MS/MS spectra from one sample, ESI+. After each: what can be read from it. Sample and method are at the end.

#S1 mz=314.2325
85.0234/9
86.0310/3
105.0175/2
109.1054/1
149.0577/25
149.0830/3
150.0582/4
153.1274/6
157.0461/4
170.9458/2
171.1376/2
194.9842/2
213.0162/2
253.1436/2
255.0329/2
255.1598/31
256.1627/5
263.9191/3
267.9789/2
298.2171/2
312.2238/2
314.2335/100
Assigned ions: 255.1598 C14H23O4+, 149.0577 C9H9O2+. Ion formula C17H32NO4+; adduct and structure open. Confidence 1.00. Retention time: 3.4 min.

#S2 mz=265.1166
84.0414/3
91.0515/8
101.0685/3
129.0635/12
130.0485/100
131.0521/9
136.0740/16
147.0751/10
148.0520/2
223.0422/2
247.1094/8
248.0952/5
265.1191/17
The precursor loses C5H7NO3 (pyroglutamic acid) to 136.0740. Putatively Phenylacetylglutamine (C13H16N2O4, [M+H]+): NC(=O)CCC(NC(=O)Cc1ccccc1)C(=O)O. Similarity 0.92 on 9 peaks. Retention time: 2.2 min.

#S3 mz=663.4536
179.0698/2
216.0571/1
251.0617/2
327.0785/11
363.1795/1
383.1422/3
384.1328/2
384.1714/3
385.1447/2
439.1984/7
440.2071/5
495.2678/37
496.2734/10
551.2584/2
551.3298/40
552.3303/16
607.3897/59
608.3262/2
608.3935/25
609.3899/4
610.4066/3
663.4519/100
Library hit: Tris(2,4-di-tert-butylphenyl)phosphate; C42H63O4P; [M+H]+; CC(C)(C)c1ccc(OP(=O)(Oc2ccc(C(C)(C)C)cc2C(C)(C)C)Oc2ccc(C(C)(C)C)cc2C(C)(C)C)c(C(C)(C)C)c1. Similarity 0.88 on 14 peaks. Retention time: 6.3 min.

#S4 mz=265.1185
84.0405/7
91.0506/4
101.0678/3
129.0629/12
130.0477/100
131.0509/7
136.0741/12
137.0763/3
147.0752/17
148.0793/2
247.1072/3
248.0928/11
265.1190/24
Peaks explained: 147.0752 C5H11N2O3+, 130.0477 C5H8NO3+. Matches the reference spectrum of Phenylacetylglutamine. Formula C13H16N2O4, ion [M+H]+, structure NC(=O)CCC(NC(=O)Cc1ccccc1)C(=O)O. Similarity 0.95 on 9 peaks. Retention time: 2.2 min.

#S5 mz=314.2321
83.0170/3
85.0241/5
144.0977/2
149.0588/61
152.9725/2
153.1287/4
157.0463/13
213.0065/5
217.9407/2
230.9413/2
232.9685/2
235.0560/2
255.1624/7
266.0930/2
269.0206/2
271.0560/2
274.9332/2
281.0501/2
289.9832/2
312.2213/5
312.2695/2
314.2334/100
Ion formula C17H32NO4+; adduct and structure open. Confidence 0.96. Retention time: 3.3 min.

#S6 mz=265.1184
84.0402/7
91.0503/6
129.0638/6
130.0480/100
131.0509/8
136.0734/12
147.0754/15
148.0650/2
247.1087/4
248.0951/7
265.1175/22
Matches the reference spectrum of Phenylacetylglutamine. Formula C13H16N2O4, ion [M+H]+, structure NC(=O)CCC(NC(=O)Cc1ccccc1)C(=O)O. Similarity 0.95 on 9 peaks. Retention time: 2.2 min.

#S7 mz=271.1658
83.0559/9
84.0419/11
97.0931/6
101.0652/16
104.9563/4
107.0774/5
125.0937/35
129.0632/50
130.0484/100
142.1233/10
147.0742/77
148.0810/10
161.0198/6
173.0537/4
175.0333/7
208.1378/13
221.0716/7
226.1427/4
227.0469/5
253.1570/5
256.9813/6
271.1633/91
Ion formula C13H23N2O4+; adduct and structure open. Confidence 0.97. Retention time: 2.8 min.

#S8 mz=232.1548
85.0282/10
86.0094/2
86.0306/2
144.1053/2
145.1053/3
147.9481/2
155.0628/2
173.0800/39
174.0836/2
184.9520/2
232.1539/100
Fragments: 173.0800 C8H13O4+, 85.0282 C4H5O2+. Ion formula C11H22NO4+; adduct and structure open. Confidence 1.00. Retention time: 1.0 min.

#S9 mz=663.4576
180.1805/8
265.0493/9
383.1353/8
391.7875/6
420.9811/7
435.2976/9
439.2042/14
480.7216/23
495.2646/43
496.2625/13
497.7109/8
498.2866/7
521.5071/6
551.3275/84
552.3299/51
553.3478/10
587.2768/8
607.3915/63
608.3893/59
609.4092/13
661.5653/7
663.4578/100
Likely formula C42H63O4P ([M+H]+, ion C42H64O4P+). Confidence 0.91. Retention time: 6.3 min.
Ranked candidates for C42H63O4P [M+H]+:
- 0.47 Tris(2,4-di-tert-butylphenyl)phosphate, CC(C)(C)c1ccc(OP(=O)(Oc2ccc(C(C)(C)C)cc2C(C)(C)C)Oc2ccc(C(C)(C)C)cc2C(C)(C)C)c(C(C)(C)C)c1
- 0.05 tris(2,6-ditert-butylphenyl) phosphate, CC(C)(C)c1cccc(C(C)(C)C)c1OP(=O)(Oc1c(C(C)(C)C)cccc1C(C)(C)C)Oc1c(C(C)(C)C)cccc1C(C)(C)C
- 0.48 none of these

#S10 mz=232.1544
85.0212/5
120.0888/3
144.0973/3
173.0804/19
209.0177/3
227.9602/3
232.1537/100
Ion formula C11H22NO4+; adduct and structure open. Confidence 1.00. Retention time: 1.0 min.

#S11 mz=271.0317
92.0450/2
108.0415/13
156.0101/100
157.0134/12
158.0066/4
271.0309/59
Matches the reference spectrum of sulfamethizole. Formula C9H10N4O2S2, ion [M+H]+, structure c1cc(S(=O)(=O)Nc2nnc(C)s2)ccc1N. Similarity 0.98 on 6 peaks. Retention time: 2.4 min.

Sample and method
Species: Homo sapiens
MS platform: maXis
Material: urine
Clinical group: healthy
Project: DrugMetabolism
Tags: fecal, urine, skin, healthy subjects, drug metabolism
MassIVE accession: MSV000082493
